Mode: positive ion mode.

{"title": "F1", "precursor_charge": "1+", "precursor": 522.3567, "mz_values": [86.097, 104.107, 125.001, 184.075, 185.079, 258.112, 339.292, 504.345, 522.357], "intensity_values": [2, 15, 4, 49, 2, 2, 2, 3, 100], "label": ["", "C5H14NO+", "C2H6O4P+", "C5H15NO4P+", "", "", "C21H39O3+", "C26H51NO6P+", "C26H53NO7P+ precursor"]}
Annotation: LPC 18:1, C26H52NO7P, [M+H]+; lysophosphatidylcholine by its class-specific fragments. Observed at 4.3 min.

{"title": "F2", "precursor_charge": "1+", "precursor": 496.3416, "mz_values": [125.001, 184.075, 185.078, 496.341], "intensity_values": [6, 100, 6, 74], "label": ["C2H6O4P+", "C5H15NO4P+", "", "C24H51NO7P+ precursor"]}
Annotation: The ion is C24H51NO7P+. Class: Glycerophospholipids. Observed at 4.0 min.

{"title": "F3", "precursor_charge": "1+", "precursor": 601.3372, "mz_values": [104.107, 155.011, 184.074, 267.266, 335.080, 341.308, 342.311, 421.273, 565.309, 583.322, 584.329, 598.381, 599.400], "intensity_values": [5, 11, 6, 3, 3, 100, 19, 6, 4, 20, 4, 7, 4], "label": ["", "C3H8O5P+", "", "", "", "C21H41O3+", "", "C21H42O6P+", "", "C27H52O11P+", "", "", ""]}
Annotation: [M+H]+ of LPI 18:0, C27H53O12P. Observed at 4.8 min.

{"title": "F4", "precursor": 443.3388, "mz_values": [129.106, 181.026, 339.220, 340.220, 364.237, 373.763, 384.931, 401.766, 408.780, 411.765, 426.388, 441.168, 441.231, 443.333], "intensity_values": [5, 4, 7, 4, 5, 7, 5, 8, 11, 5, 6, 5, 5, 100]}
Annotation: No confident match or formula. Observed at 5.8 min.

{"title": "F5", "precursor_charge": "1+", "precursor": 706.5402, "mz_values": [125.000, 184.075, 185.078, 706.540], "intensity_values": [4, 100, 4, 48], "label": ["C2H6O4P+", "C5H15NO4P+", "", "C38H77NO8P+ precursor"]}
Annotation: Fragments are those of a phosphatidylcholine. Mass fits PC 30:0, C38H76NO8P, as [M+H]+. Observed at 5.7 min.

{"title": "F6", "precursor_charge": "1+", "precursor": 526.3151, "mz_values": [88.039, 106.050, 125.001, 155.012, 173.023, 184.075, 341.306, 342.309, 354.299, 421.274, 465.242, 508.304, 524.371, 526.314], "intensity_values": [16, 12, 4, 11, 8, 36, 100, 23, 10, 20, 3, 15, 20, 35], "label": ["C3H6NO2+", "C3H8NO3+", "C2H6O4P+", "C3H8O5P+", "", "", "C21H41O3+", "", "", "C21H42O6P+", "", "C24H47NO8P+", "", "C24H49NO9P+ precursor"]}
Annotation: [M+H]+ of LPS 18:0, C24H48NO9P. Observed at 4.9 min.

{"title": "F7", "precursor_charge": "1+", "precursor": 526.3151, "mz_values": [88.040, 106.050, 155.012, 173.021, 184.076, 341.306, 342.310, 354.299, 421.274, 422.278, 508.300, 509.310, 524.377, 526.316], "intensity_values": [14, 18, 13, 7, 42, 100, 27, 9, 21, 4, 15, 5, 21, 42], "label": ["C3H6NO2+", "C3H8NO3+", "C3H8O5P+", "C3H10O6P+", "", "C21H41O3+", "", "", "C21H42O6P+", "", "", "", "", "C24H49NO9P+ precursor"]}
Annotation: [M+H]+ of LPS 18:0, C24H48NO9P. Observed at 4.9 min.

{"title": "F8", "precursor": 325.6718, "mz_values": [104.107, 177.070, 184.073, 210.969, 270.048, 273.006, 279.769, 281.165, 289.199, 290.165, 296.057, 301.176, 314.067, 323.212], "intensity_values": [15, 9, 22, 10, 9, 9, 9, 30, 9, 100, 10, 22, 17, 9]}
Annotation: Unassigned. Observed at 4.3 min.

{"title": "F9", "precursor_charge": "1+", "precursor": 454.2947, "mz_values": [216.065, 282.280, 313.276, 314.279, 393.246, 436.284, 437.295, 454.294], "intensity_values": [6, 12, 88, 12, 8, 27, 5, 100], "label": ["", "C18H36NO+", "C19H37O3+", "", "C19H38O6P+", "C21H43NO6P+", "", "C21H45NO7P+ precursor"]}
Annotation: lysophosphatidylethanolamine; LPE 16:0; C21H44NO7P; [M+H]+. Observed at 4.0 min.

{"title": "F10", "precursor_charge": "1+", "precursor": 760.5867, "mz_values": [125.000, 184.075, 185.078, 760.585], "intensity_values": [4, 100, 6, 67], "label": ["", "C5H15NO4P+", "", "C42H83NO8P+ precursor"]}
Annotation: PC 34:1, C42H82NO8P, [M+H]+; phosphatidylcholine by its class-specific fragments. Observed at 5.6 min.

{"title": "F11", "precursor_charge": "1+", "precursor": 526.3159, "mz_values": [88.040, 106.051, 155.012, 173.022, 184.076, 341.306, 342.311, 354.300, 421.275, 422.272, 508.304, 509.308, 524.374, 526.317], "intensity_values": [14, 23, 9, 6, 100, 88, 23, 10, 22, 5, 24, 5, 64, 39], "label": ["C3H6NO2+", "C3H8NO3+", "C3H8O5P+", "C3H10O6P+", "", "C21H41O3+", "", "C21H40NO3+", "C21H42O6P+", "C20H41NO6P+", "C24H47NO8P+", "", "", "C24H49NO9P+ precursor"]}
Annotation: [M+H]+ of LPS 18:0, C24H48NO9P. Observed at 4.8 min.

{"title": "F12", "precursor_charge": "1+", "precursor": 426.3602, "mz_values": [85.029, 97.103, 135.122, 142.861, 144.104, 223.207, 265.254, 285.277, 298.130, 342.426, 367.288, 383.202, 385.679, 426.360], "intensity_values": [15, 1, 1, 1, 3, 1, 1, 1, 1, 1, 2, 1, 1, 100], "label": ["C4H5O2+", "C7H13+", "", "", "C7H14NO2+", "C15H27O+", "C18H33O+", "", "", "", "C22H39O4+", "", "", "C25H48NO4+ precursor"]}
Annotation: Lipid: CAR 18:1 (C25H47NO4, [M+H]+). Observed at 4.7 min.

{"title": "F13", "precursor_charge": "1+", "precursor": 706.5379, "mz_values": [104.109, 124.999, 184.040, 184.075, 185.080, 703.573, 706.534], "intensity_values": [3, 6, 5, 100, 8, 4, 30], "label": ["", "", "C11H6NO2+", "C5H15NO4P+", "", "", "C38H77NO8P+ precursor"]}
Annotation: Fragments are those of a phosphatidylcholine. Mass fits PC 30:0, C38H76NO8P, as [M+H]+. Sum composition; the individual chains are not resolved. Observed at 5.5 min.

{"title": "F14", "precursor_charge": "1+", "precursor": 634.4526, "mz_values": [89.059, 121.066, 127.149, 133.087, 165.093, 177.108, 247.206, 273.225, 291.233, 292.226, 617.425, 618.425, 619.434, 634.453], "intensity_values": [8, 7, 5, 23, 12, 4, 13, 4, 29, 4, 20, 6, 4, 100], "label": ["C4H9O2+", "C8H9O+", "C9H19+", "C6H13O3+", "C10H13O2+", "", "C17H27O+", "C19H29O+", "C19H31O2+", "", "C33H61O10+", "C32H60NO10+", "", "C33H64NO10+ precursor"]}
Annotation: Nonoxynol-9, CCCCCCCCCc1ccc(OCCOCCOCCOCCOCCOCCOCCOCCOCCO)cc1 or a close isomer (C33H60O10, [M+NH4]+). Observed at 4.9 min.
Candidates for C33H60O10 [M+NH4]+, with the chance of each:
Nonoxynol-9, CCCCCCCCCc1ccc(OCCOCCOCCOCCOCCOCCOCCOCCOCCO)cc1: 0.50
CCC(C)CCC(CC)c1ccc(OCCOCCOCCOCCOCCOCCOCCOCCOCCO)cc1: 0.07
CCC(C)CC(C)(CC)c1ccc(OCCOCCOCCOCCOCCOCCOCCOCCOCCO)cc1: 0.06
CCCCCCC(C)(C)c1ccc(OCCOCCOCCOCCOCCOCCOCCOCCOCCO)cc1: 0.05
something else: 0.32

{"title": "F15", "precursor_charge": "1+", "precursor": 522.3570, "mz_values": [125.001, 184.075, 185.080, 339.290, 519.322, 522.358], "intensity_values": [8, 100, 5, 6, 3, 50], "label": ["C2H6O4P+", "C5H15NO4P+", "", "C21H39O3+", "", "C26H53NO7P+ precursor"]}
Annotation: The ion is C26H53NO7P+. Class: Glycerophospholipids. Observed at 4.2 min.

{"title": "F16", "precursor_charge": "1+", "precursor": 454.2950, "mz_values": [216.066, 282.283, 313.276, 314.278, 393.241, 436.285, 437.283, 454.294], "intensity_values": [5, 8, 85, 15, 9, 19, 5, 100], "label": ["", "C18H36NO+", "C19H37O3+", "", "C19H38O6P+", "C21H43NO6P+", "", "C21H45NO7P+ precursor"]}
Annotation: Lipid: LPE 16:0 (C21H44NO7P, [M+H]+). Observed at 4.0 min.

{"title": "F17", "precursor_charge": "1+", "precursor": 530.3247, "mz_values": [81.070, 83.087, 121.103, 240.134, 315.273, 358.313, 389.305, 390.305, 422.073, 469.279, 512.310, 513.315, 527.393, 530.326], "intensity_values": [3, 3, 4, 3, 3, 7, 36, 13, 3, 3, 18, 5, 4, 100], "label": ["C6H9+", "C6H11+", "C9H13+", "", "", "C24H40NO+", "C25H41O3+", "C24H40NO3+", "", "", "", "", "", "C27H49NO7P+ precursor"]}
Annotation: [M+H]+ of LPE 22:4, C27H48NO7P (rule-based lipid annotation). Observed at 4.4 min.

{"title": "F18", "precursor_charge": "1+", "precursor": 706.5406, "mz_values": [125.001, 184.075, 185.076, 704.581, 706.539], "intensity_values": [12, 100, 4, 4, 37], "label": ["C2H6O4P+", "", "", "", "C38H77NO8P+ precursor"]}
Annotation: Lipid: PC 30:0 (C38H76NO8P, [M+H]+). Observed at 5.5 min.

{"title": "F19", "precursor_charge": "1+", "precursor": 426.3605, "mz_values": [83.085, 85.029, 121.103, 144.101, 149.138, 151.144, 242.143, 265.259, 283.193, 367.288, 368.290, 379.995, 409.669, 426.360], "intensity_values": [1, 17, 1, 3, 1, 1, 1, 1, 1, 3, 1, 1, 1, 100], "label": ["C6H11+", "C4H5O2+", "", "C7H14NO2+", "", "", "", "", "", "C22H39O4+", "", "", "", "C25H48NO4+ precursor"]}
Annotation: Fragments are those of a acylcarnitine. Mass fits CAR 18:1, C25H47NO4, as [M+H]+. Observed at 4.8 min.

{"title": "F20", "precursor_charge": "1+", "precursor": 550.3886, "mz_values": [104.108, 123.062, 133.007, 183.988, 184.076, 188.146, 258.115, 270.323, 335.928, 368.345, 405.468, 463.214, 464.235, 550.387], "intensity_values": [27, 9, 7, 7, 70, 7, 8, 7, 9, 7, 9, 10, 7, 100], "label": ["C5H14NO+", "", "", "", "C12H10NO+", "C13H18N+", "", "", "", "", "", "", "", "C28H57NO7P+ precursor"]}
Annotation: [M+H]+ of LPC 20:1, C28H56NO7P (rule-based lipid annotation). Observed at 5.2 min.

{"title": "F21", "precursor_charge": "1+", "precursor": 454.2946, "mz_values": [216.064, 282.283, 313.275, 314.279, 393.242, 436.283, 437.290, 454.295], "intensity_values": [5, 11, 100, 16, 9, 31, 7, 95], "label": ["C5H15NO6P+", "C18H36NO+", "C19H37O3+", "", "C19H38O6P+", "C21H43NO6P+", "", "C21H45NO7P+ precursor"]}
Annotation: LPE 16:0, C21H44NO7P, [M+H]+; lysophosphatidylethanolamine by its class-specific fragments. Branching and the place of the chain on the backbone are not determined. Observed at 4.0 min.

{"title": "F22", "precursor_charge": "1+", "precursor": 546.4016, "mz_values": [89.059, 104.107, 121.066, 133.088, 177.112, 247.210, 248.211, 291.232, 403.235, 487.281, 529.373, 530.375, 543.355, 546.401], "intensity_values": [10, 7, 4, 15, 8, 9, 3, 9, 5, 11, 30, 5, 5, 100], "label": ["", "", "C8H9O+", "", "", "", "", "C19H31O2+", "C20H35O8+", "", "C29H53O8+", "", "", "C29H56NO8+ precursor"]}
Annotation: The ion is C29H56NO8+. Observed at 5.0 min.

{"title": "F23", "precursor_charge": "1+", "precursor": 572.3718, "mz_values": [104.106, 106.053, 125.004, 166.070, 184.075, 185.078, 321.167, 343.196, 387.241, 389.302, 390.304, 416.080, 530.241, 572.371], "intensity_values": [16, 3, 5, 3, 61, 3, 3, 3, 3, 6, 5, 4, 4, 100], "label": ["C5H14NO+", "", "", "", "C5H15NO4P+", "", "", "", "", "", "C24H40NO3+", "", "", "C30H55NO7P+ precursor"]}
Annotation: Fragments are those of a lysophosphatidylcholine. Mass fits LPC 22:4, C30H54NO7P, as [M+H]+. Observed at 4.5 min.

{"title": "F24", "precursor_charge": "1+", "precursor": 400.3450, "mz_values": [85.028, 144.104, 199.066, 201.993, 299.172, 329.235, 338.117, 339.224, 341.270, 342.274, 352.288, 382.298, 398.229, 400.345], "intensity_values": [16, 1, 1, 1, 2, 1, 1, 6, 5, 1, 2, 1, 1, 100], "label": ["C4H5O2+", "C7H14NO2+", "", "", "", "", "", "", "C20H37O4+", "", "C21H38NO3+", "", "", "C23H46NO4+ precursor"]}
Annotation: acylcarnitine; CAR 16:0; C23H45NO4; [M+H]+. Observed at 4.5 min.

{"title": "F25", "precursor_charge": "1+", "precursor": 400.3438, "mz_values": [85.029, 86.032, 95.087, 137.141, 144.102, 257.249, 264.271, 331.225, 339.221, 341.269, 357.237, 364.284, 398.332, 400.343], "intensity_values": [19, 1, 1, 1, 2, 1, 1, 2, 3, 4, 1, 1, 1, 100], "label": ["C4H5O2+", "", "C7H11+", "", "C7H14NO2+", "", "C18H34N+", "", "", "C20H37O4+", "", "", "", "C23H46NO4+ precursor"]}
Annotation: acylcarnitine; CAR 16:0; C23H45NO4; [M+H]+. Branching and the place of the chain on the backbone are not determined. Observed at 4.5 min.

{"title": "F26", "precursor_charge": "1+", "precursor": 480.3111, "mz_values": [97.104, 124.013, 155.011, 216.062, 265.251, 308.298, 339.205, 339.235, 339.292, 340.295, 419.260, 462.297, 463.285, 480.309], "intensity_values": [3, 3, 4, 7, 5, 12, 3, 3, 78, 12, 7, 24, 4, 100], "label": ["", "", "C3H8O5P+", "", "", "C20H38NO+", "", "", "C21H39O3+", "", "C21H40O6P+", "C23H45NO6P+", "C23H44O7P+", "C23H47NO7P+ precursor"]}
Annotation: Fragments are those of a lysophosphatidylethanolamine. Mass fits LPE 18:1, C23H46NO7P, as [M+H]+. Double-bond position and branching are not determined. Observed at 4.2 min.

{"title": "F27", "precursor_charge": "1+", "precursor": 678.4802, "mz_values": [89.061, 133.087, 165.096, 177.114, 191.109, 247.207, 248.217, 273.231, 291.233, 597.323, 639.284, 661.449, 662.453, 678.481], "intensity_values": [12, 25, 5, 11, 7, 24, 4, 4, 23, 5, 5, 15, 8, 100], "label": ["C4H9O2+", "C6H13O3+", "", "C8H17O4+", "C12H15O2+", "C17H27O+", "", "", "C19H31O2+", "", "", "", "C34H64NO11+", "C35H68NO11+ precursor"]}
Annotation: The ion is C35H68NO11+. Observed at 4.9 min.

{"title": "F28", "precursor_charge": "1+", "precursor": 706.5397, "mz_values": [125.000, 184.076, 185.077, 706.542], "intensity_values": [4, 100, 4, 44], "label": ["C2H6O4P+", "", "", "C38H77NO8P+ precursor"]}
Annotation: phosphatidylcholine; PC 30:0; C38H76NO8P; [M+H]+. Observed at 5.7 min.

{"title": "F29", "precursor_charge": "1+", "precursor": 550.3890, "mz_values": [86.093, 104.109, 123.060, 139.995, 184.026, 184.075, 193.141, 258.109, 342.314, 355.213, 497.106, 501.248, 548.292, 550.386], "intensity_values": [8, 9, 8, 8, 8, 100, 6, 6, 7, 9, 7, 7, 7, 73], "label": ["", "C5H14NO+", "", "", "", "", "", "", "", "", "", "", "", "C28H57NO7P+ precursor"]}
Annotation: Lipid: LPC 20:1 (C28H56NO7P, [M+H]+). Observed at 5.3 min.

{"title": "F30", "precursor_charge": "1+", "precursor": 760.5862, "mz_values": [125.002, 184.075, 185.078, 760.585], "intensity_values": [4, 100, 6, 60], "label": ["C2H6O4P+", "C5H15NO4P+", "", "C42H83NO8P+ precursor"]}
Annotation: Ion C42H83NO8P+, likely [M+H]+ of C42H82NO8P; structure open. Observed at 5.6 min.

{"title": "F31", "precursor_charge": "1+", "precursor": 480.3098, "mz_values": [198.052, 216.065, 308.295, 339.291, 340.294, 419.261, 462.300, 463.300, 480.310], "intensity_values": [3, 4, 6, 64, 11, 4, 20, 5, 100], "label": ["", "", "C20H38NO+", "C21H39O3+", "", "C21H40O6P+", "C23H45NO6P+", "", "C23H47NO7P+ precursor"]}
Annotation: Lipid: LPE 18:1 (C23H46NO7P, [M+H]+). Observed at 4.2 min.

{"title": "F32", "precursor_charge": "1+", "precursor": 524.3730, "mz_values": [86.097, 125.000, 173.031, 184.075, 185.079, 341.306, 342.306, 508.307, 524.373], "intensity_values": [3, 8, 3, 100, 11, 16, 4, 3, 60], "label": ["", "C2H6O4P+", "", "C5H15NO4P+", "", "C21H41O3+", "", "", "C26H55NO7P+ precursor"]}
Annotation: The ion is C26H55NO7P+. Class: Glycerophospholipids. Observed at 4.8 min.

{"title": "F33", "precursor_charge": "1+", "precursor": 454.2951, "mz_values": [155.012, 216.066, 282.278, 283.282, 313.276, 314.279, 354.278, 393.237, 436.285, 437.293, 454.294], "intensity_values": [3, 8, 13, 3, 94, 16, 4, 8, 35, 4, 100], "label": ["", "", "C18H36NO+", "", "C19H37O3+", "", "C17H41NO4P+", "", "C21H43NO6P+", "", "C21H45NO7P+ precursor"]}
Annotation: LPE 16:0, C21H44NO7P, [M+H]+; lysophosphatidylethanolamine by its class-specific fragments. Observed at 4.0 min.

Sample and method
Source: Mus musculus
Acquired on: maXis
This injection: treatment: poly I:C, no Streptococcus; material: fetal brain
Project: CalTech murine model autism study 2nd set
